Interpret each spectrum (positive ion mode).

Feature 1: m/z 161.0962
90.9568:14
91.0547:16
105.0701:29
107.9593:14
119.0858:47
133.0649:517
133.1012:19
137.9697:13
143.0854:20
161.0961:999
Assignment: The ion is C11H13O+. RT = 1 s.
Annotated peaks: 161.0961 precursor | 133.0649 C9H9O+ | 119.0858 C9H11+ | 105.0701 C8H9+

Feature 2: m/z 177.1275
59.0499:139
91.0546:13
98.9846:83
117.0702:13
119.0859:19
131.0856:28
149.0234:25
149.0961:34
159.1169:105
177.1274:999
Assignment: The ion is C12H17O+. RT = 1 s.
Annotated peaks: 177.1274 precursor | 159.1169 C12H15+ | 149.0961 C10H13O+ | 131.0856 C10H11+ | 119.0859 C9H11+ | 117.0702 C9H9+ | 91.0546 C7H7+ | 59.0499 C3H7O+

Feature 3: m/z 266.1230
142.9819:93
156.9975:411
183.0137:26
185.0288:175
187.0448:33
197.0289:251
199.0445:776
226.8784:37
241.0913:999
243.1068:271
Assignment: No confident match or formula. RT = 3 s

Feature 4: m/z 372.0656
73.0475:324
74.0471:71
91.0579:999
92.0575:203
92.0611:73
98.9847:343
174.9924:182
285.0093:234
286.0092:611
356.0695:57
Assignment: No confident match or formula. RT = 3 s

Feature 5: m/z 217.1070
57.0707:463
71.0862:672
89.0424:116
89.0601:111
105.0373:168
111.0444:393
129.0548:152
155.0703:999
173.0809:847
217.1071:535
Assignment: C10H17O5+; most likely C10H16O5 as [M+H]+. No structure assigned. RT = 4 s.
Annotated peaks: 217.1071 precursor | 173.0809 C8H13O4+ | 155.0703 C8H11O3+ | 129.0548 C6H9O3+ | 111.0444 C6H7O2+ | 89.0601 C4H9O2+ | 71.0862 C5H11+ | 57.0707 C4H9+

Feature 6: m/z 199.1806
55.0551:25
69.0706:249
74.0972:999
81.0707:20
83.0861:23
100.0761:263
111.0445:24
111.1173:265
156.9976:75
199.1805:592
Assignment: C11H23N2O+; most likely C11H22N2O as [M+H]+. No structure assigned. RT = 22 s.
Structure candidates for C11H22N2O [M+H]+, most likely first: 3-cyclohexyl-1,1-diethylurea, CCN(CC)C(=O)NC1CCCCC1 (11%) | not listed (89%)
Annotated peaks: 199.1805 precursor | 111.1173 C8H15+ | 100.0761 C5H10NO+ | 74.0972 C4H12N+ | 69.0706 C5H9+

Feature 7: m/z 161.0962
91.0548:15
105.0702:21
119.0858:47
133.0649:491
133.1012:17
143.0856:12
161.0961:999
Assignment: The ion is C11H13O+. RT = 32 s.
Annotated peaks: 161.0961 precursor | 133.0649 C9H9O+ | 119.0858 C9H11+ | 105.0702 C8H9+

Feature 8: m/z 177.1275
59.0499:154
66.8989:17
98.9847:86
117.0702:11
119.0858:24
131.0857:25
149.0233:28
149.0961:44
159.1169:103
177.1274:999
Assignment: The ion is C12H17O+. RT = 33 s.
Annotated peaks: 177.1274 precursor | 159.1169 C12H15+ | 149.0961 C10H13O+ | 131.0857 C10H11+ | 119.0858 C9H11+ | 117.0702 C9H9+ | 59.0499 C3H7O+

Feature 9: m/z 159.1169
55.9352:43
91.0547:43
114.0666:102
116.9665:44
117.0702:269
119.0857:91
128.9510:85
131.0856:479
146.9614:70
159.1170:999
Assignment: The ion is C12H15+. RT = 38 s.
Annotated peaks: 159.1170 precursor | 131.0856 C10H11+ | 119.0857 C9H11+ | 117.0702 C9H9+ | 91.0547 C7H7+

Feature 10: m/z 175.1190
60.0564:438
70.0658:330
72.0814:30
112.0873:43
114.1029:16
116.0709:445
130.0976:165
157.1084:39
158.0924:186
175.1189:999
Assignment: Neutral formula C6H14N4O2 ([M+H]+); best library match Arginine, SMILES N=C(N)NCCCC(N)C(=O)O. Stereochemistry is not determined. RT = 53 s.
Annotated peaks: 175.1189 precursor | 158.0924 C6H12N3O2+ | 157.1084 C6H13N4O+ | 130.0976 C5H12N3O+ | 116.0709 C5H10NO2+ | 114.1029 C5H12N3+ | 112.0873 C5H10N3+ | 72.0814 C4H10N+ | 70.0658 C4H8N+

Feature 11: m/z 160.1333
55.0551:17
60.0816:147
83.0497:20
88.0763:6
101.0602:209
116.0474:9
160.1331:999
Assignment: The ion is C8H18NO2+. RT = 56 s.
Annotated peaks: 160.1331 precursor | 101.0602 C5H9O2+ | 83.0497 C5H7O+ | 60.0816 C3H10N+ | 55.0551 C4H7+

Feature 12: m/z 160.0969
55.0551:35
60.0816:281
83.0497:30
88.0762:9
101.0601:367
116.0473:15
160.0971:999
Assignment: [M+H]+, C7H13NO3, CC(=O)NCCCCC(=O)O, C2:0 N-Acyl 5-aminovaleric acid [level 2]. RT = 57 s.
Annotated peaks: 160.0971 precursor | 101.0601 C5H9O2+ | 88.0762 C4H10NO+ | 83.0497 C5H7O+ | 60.0816 C3H10N+ | 55.0551 C4H7+

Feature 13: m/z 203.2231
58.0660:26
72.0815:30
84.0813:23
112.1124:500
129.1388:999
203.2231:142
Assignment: The ion is C10H27N4+. RT = 63 s.
Annotated peaks: 203.2231 precursor | 129.1388 C7H17N2+

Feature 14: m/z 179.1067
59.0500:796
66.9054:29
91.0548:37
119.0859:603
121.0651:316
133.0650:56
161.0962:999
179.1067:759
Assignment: C11H15O2+; most likely C11H14O2 as [M+H]+. No structure assigned. RT = 66 s.
Structure candidates for C11H14O2 [M+H]+, most likely first: 1-[4-(2-hydroxypropan-2-yl)phenyl]ethanone, CC(=O)c1ccc(C(C)(C)O)cc1 (31%) | 1-[3-(2-hydroxypropan-2-yl)phenyl]ethanone, CC(=O)c1cccc(C(C)(C)O)c1 (8%) | not listed (61%)
Annotated peaks: 179.1067 precursor | 161.0962 C11H13O+ | 133.0650 C9H9O+ | 121.0651 C8H9O+ | 119.0859 C9H11+ | 59.0500 C3H7O+

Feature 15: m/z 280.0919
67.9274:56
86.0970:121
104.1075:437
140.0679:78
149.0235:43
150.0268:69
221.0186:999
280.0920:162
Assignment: Best structure, with high confidence: Glycero-3-phosphocholine, C[N+](C)(C)CCOP(=O)([O-])OCC(O)CO (C8H20NO6P, [M+Na]+). RT = 66 s.
Structure candidates for C8H20NO6P [M+Na]+, most likely first: Glycero-3-phosphocholine, C[N+](C)(C)CCOP(=O)([O-])OCC(O)CO (97%) | not listed (3%)
Annotated peaks: 280.0920 precursor | 221.0186 C5H11NaO6P+ | 140.0679 C5H11NNaO2+ | 104.1075 C5H14NO+ choline | 86.0970 C5H12N+

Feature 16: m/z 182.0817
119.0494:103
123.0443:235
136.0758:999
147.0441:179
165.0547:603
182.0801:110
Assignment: [M+H]+, C9H11NO3, NC(Cc1ccc(O)cc1)C(=O)O, Tyrosine [level 2]. RT = 70 s.
Annotated peaks: 182.0801 precursor | 165.0547 C9H9O3+ | 147.0441 C9H7O2+ | 136.0758 C8H10NO+ | 123.0443 C7H7O2+ | 119.0494 C8H7O+

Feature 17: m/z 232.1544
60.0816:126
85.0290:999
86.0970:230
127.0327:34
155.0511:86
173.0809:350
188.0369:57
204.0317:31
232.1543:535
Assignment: [M]+ of CAR 4:0, C11H22NO4; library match, given at the level the spectrum supports. The spectrum gives chain length, not branching or attachment site. RT = 73 s.
Annotated peaks: 232.1543 precursor | 173.0809 C8H13O4+ | 85.0290 C4H5O2+ | 60.0816 C3H10N+

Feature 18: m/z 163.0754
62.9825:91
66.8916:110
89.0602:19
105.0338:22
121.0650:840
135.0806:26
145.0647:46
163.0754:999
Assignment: The ion is C10H11O2+. RT = 76 s.
Annotated peaks: 163.0754 precursor | 145.0647 C10H9O+ | 121.0650 C8H9O+

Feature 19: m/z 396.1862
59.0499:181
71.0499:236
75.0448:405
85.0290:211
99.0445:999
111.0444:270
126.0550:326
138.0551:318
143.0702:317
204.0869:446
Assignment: The ion is C16H30NO10+. RT = 76 s.
Annotated peaks: 204.0869 C8H14NO5+ | 143.0702 C7H11O3+ | 138.0551 C7H8NO2+ | 126.0550 C6H8NO2+ | 111.0444 C6H7O2+ | 99.0445 C5H7O2+ | 85.0290 C4H5O2+ | 75.0448 C3H7O2+ | 71.0499 C4H7O+ | 59.0499 C3H7O+

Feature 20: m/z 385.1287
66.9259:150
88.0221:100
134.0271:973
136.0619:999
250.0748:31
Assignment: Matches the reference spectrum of S-adenosylhomocysteine. Formula C14H20N6O5S, ion [M+H]+, structure C(N)(CCSCC1OC(n2cnc3c(N)ncnc32)C(O)C1O)C(=O)O. RT = 77 s.
Annotated peaks: 250.0748 C9H16NO5S+ | 136.0619 C5H6N5+ protonated adenine | 134.0271 C4H8NO2S+ | 88.0221 C3H6NS+

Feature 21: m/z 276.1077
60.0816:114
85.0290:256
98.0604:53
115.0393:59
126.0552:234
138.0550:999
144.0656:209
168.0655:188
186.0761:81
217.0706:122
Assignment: The ion is C11H18NO7+. Class: Organooxygen compounds. RT = 79 s.
Annotated peaks: 217.0706 C9H13O6+ | 186.0761 C8H12NO4+ | 168.0655 C8H10NO3+ | 144.0656 C6H10NO3+ | 138.0550 C7H8NO2+ | 126.0552 C6H8NO2+ | 115.0393 C5H7O3+ | 98.0604 C5H8NO+ | 85.0290 C4H5O2+ | 60.0816 C3H10N+

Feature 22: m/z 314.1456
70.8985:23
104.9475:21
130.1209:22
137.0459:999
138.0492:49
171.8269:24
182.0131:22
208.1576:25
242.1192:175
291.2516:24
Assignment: Unknown. RT = 79 s

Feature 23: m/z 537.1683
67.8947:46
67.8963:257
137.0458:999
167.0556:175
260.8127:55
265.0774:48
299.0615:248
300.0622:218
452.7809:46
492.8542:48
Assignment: The ion is C20H25N8O10+. RT = 80 s.
Structure candidates for C10H12N4O5 [2M+H]+, most likely first: Inosine, O=c1nc[nH]c2c1ncn2C1OC(CO)C(O)C1O (30%) | Allopurinol riboside, OCC1OC(n2ncc3c(O)ncnc32)C(O)C1O (5%) | not listed (65%)
Annotated peaks: 300.0622 C14H10N3O5+ | 167.0556 C5H11O6+

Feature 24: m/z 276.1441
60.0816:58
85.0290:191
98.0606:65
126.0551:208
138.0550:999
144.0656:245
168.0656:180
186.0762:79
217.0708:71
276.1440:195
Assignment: The ion is C12H22NO6+. RT = 80 s.
Structure candidates, most likely first: CC(=O)NC1C(OC2CCC2)OC(CO)C(O)C1O as [M+H]+ (17%) | CC(C)CC(NC(C=O)C(O)C(O)C(O)CO)C(=O)O as [M+H-H2O]+ (9%) | not listed (74%)
Annotated peaks: 276.1440 precursor | 217.0708 C9H13O6+ | 186.0762 C8H12NO4+ | 144.0656 C6H10NO3+ | 138.0550 C7H8NO2+ | 126.0551 C6H8NO2+ | 98.0606 C5H8NO+ | 85.0290 C4H5O2+ | 60.0816 C3H10N+

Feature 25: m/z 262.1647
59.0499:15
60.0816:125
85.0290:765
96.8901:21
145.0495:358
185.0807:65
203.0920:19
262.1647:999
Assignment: CAR 5:0;O, C12H23NO5, [M+H]+; acylcarnitine by its class-specific fragments. RT = 82 s.
Annotated peaks: 262.1647 precursor | 185.0807 C9H13O4+ | 145.0495 C6H9O4+ | 85.0290 C4H5O2+ | 60.0816 C3H10N+

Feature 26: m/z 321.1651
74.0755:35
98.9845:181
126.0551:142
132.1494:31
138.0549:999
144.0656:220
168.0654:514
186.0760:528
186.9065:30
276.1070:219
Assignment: The ion is C13H25N2O7+. RT = 83 s.
Annotated peaks: 186.0760 C8H12NO4+ | 168.0654 C8H10NO3+ | 144.0656 C6H10NO3+ | 138.0549 C7H8NO2+ | 126.0551 C6H8NO2+

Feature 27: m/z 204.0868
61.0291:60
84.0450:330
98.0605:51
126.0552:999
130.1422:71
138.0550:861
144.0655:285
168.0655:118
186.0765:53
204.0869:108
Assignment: [M+H-H2O]+ of N-acetylglucosamine (C8H15NO6); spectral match. C1(CO)OC(O)C(N=C(C)O)C(O)C1O Isomers are not excluded. RT = 86 s.
Annotated peaks: 204.0869 precursor | 186.0765 C8H12NO4+ | 168.0655 C8H10NO3+ | 144.0655 C6H10NO3+ | 138.0550 C7H8NO2+ | 126.0552 C6H8NO2+ | 98.0605 C5H8NO+ | 84.0450 C4H6NO+ | 61.0291 C2H5O2+

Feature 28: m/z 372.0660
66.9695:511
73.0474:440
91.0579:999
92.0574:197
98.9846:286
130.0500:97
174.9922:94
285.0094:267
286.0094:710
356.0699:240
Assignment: No annotation. RT = 89 s

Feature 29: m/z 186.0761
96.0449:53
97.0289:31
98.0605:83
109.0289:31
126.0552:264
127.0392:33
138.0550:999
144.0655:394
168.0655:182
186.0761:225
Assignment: The ion is C8H12NO4+. RT = 91 s.
Structure candidates, most likely first: N-acetylglucosamine, CC(=O)NC1C(O)OC(CO)C(O)C1O as [M+H-2H2O]+ (30%) | N-Acetyl-D-Mannosamine, CC(=O)NC(C=O)C(O)C(O)C(O)CO as [M+H-2H2O]+ (13%) | CC(=O)NC1C2OCC(O2)C(O)C1O as [M+H-H2O]+ (9%) | 2-Acetamidoglucal, CC(=O)NC1=COC(CO)C(O)C1O as [M+H-H2O]+ (8%) | CC(=O)NC1=CC(O)C(CO)OC1O as [M+H-H2O]+ (6%) | not listed (34%)
Annotated peaks: 186.0761 precursor | 168.0655 C8H10NO3+ | 144.0655 C6H10NO3+ | 138.0550 C7H8NO2+ | 126.0552 C6H8NO2+ | 98.0605 C5H8NO+ | 96.0449 C5H6NO+

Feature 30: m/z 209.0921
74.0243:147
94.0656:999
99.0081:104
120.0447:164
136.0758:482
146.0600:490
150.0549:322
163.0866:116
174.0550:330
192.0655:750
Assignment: Neutral formula C10H12N2O3 ([M+H]+); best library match Kynurenine, SMILES Nc1ccccc1C(=O)CC(N)C(=O)O. Isomers are not excluded. RT = 93 s.
Annotated peaks: 192.0655 C10H10NO3+ | 174.0550 C10H8NO2+ | 163.0866 C9H11N2O+ | 150.0549 C8H8NO2+ | 146.0600 C9H8NO+ | 136.0758 C8H10NO+ | 120.0447 C7H6NO+ | 99.0081 C4H3O3+ | 94.0656 C6H8N+ | 74.0243 C2H4NO2+

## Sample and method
Organism listed for the study: Bathymodiolus antarcticus|1684310
MS platform: Q Exactive
Preparation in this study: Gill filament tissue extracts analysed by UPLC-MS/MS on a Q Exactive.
Material: gill filament
Title: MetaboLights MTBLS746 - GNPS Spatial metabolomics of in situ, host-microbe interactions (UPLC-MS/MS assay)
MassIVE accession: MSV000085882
